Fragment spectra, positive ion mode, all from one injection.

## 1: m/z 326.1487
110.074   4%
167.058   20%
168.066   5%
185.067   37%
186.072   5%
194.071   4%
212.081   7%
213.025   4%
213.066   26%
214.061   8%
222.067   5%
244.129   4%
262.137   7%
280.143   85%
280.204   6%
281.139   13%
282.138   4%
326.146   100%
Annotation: C18H20N3O3+; most likely C18H19N3O3 as [M+H]+. No structure assigned. Eluted at 5.3 min.
Assigned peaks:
  168.066 C8H10NO3+
  194.071 C12H8N3+
  212.081 C12H10N3O+
  213.066 C12H9N2O2+
  214.061 C11H8N3O2+
  222.067 C13H8N3O+
  280.143 C17H18N3O+
  326.146 precursor
Structure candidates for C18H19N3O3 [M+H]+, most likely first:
  CC(C)CC(NC(=O)c1cc2c(cn1)[nH]c1ccccc12)C(=O)O: 51%
  CCC(C)C(NC(=O)c1cc2c(cn1)[nH]c1ccccc12)C(=O)O: 7%
  something else: 42%

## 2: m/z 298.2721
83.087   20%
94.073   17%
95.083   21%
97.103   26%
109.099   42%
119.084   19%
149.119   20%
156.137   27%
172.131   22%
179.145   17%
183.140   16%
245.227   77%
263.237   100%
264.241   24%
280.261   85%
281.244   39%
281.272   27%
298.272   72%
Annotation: Ion formula C18H36NO2+; adduct and structure open. Eluted at 6.2 min.
Assigned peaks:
  83.087 C6H11+
  109.099 C8H13+
  119.084 C9H11+
  156.137 C9H18NO+
  183.140 C11H19O2+
  245.227 C18H29+
  263.237 C18H31O+
  280.261 C18H34NO+
  298.272 precursor

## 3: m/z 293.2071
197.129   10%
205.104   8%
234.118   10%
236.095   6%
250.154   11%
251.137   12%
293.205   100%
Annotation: Not annotated. Eluted at 6.3 min.

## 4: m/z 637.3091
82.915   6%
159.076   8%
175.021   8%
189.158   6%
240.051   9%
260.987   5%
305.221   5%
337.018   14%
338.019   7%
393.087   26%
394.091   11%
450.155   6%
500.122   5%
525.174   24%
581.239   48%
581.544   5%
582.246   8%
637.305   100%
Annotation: Unassigned. Eluted at 7.5 min.

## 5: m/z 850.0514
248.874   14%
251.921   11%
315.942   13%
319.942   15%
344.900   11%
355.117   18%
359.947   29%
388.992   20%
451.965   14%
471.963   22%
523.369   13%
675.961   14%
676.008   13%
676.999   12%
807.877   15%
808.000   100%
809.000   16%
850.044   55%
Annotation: Unassigned. Eluted at 7.6 min.

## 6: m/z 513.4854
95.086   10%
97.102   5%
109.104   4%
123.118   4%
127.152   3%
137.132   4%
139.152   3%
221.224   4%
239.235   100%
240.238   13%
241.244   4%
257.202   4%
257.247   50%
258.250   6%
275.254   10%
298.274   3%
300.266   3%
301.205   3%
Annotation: Ion formula C32H65O4+; adduct and structure open. Eluted at 7.7 min.
Assigned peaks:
  95.086 C7H11+
  97.102 C7H13+
  137.132 C10H17+
  221.224 C16H29+
  239.235 C16H31O+
  257.247 C16H33O2+

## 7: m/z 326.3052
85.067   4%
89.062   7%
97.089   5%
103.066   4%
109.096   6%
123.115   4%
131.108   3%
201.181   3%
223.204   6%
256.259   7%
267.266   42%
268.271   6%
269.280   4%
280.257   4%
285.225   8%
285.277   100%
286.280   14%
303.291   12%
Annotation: Ion formula C20H40NO2+; adduct and structure open. Eluted at 8.2 min.
Assigned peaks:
  223.204 C15H27O+
  267.266 C18H35O+
  285.277 C18H37O2+

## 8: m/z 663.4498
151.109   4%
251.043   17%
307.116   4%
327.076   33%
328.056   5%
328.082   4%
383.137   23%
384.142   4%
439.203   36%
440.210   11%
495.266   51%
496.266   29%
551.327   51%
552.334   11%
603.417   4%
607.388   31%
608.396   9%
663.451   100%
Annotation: C42H63O4P, [M+H]+: Tris(2,4-di-tert-butylphenyl)phosphate or an isomer (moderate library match). CC(C)(C)c1ccc(OP(=O)(Oc2ccc(C(C)(C)C)cc2C(C)(C)C)Oc2ccc(C(C)(C)C)cc2C(C)(C)C)c(C(C)(C)C)c1. Eluted at 9.0 min.
Assigned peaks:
  383.137 C22H24O4P+
  439.203 C26H32O4P+
  495.266 C30H40O4P+
  551.327 C34H48O4P+
  607.388 C38H56O4P+
  663.451 precursor

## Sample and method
Organism: Staphylococcus capitis
MS platform: maXis
Run details: medium: Tryptic Soy Broth; extract: methanol; material: bacterial culture supernatant extract; setting: healthy human skin isolate
Study: Staphylococcus healthy skin isolates
MassIVE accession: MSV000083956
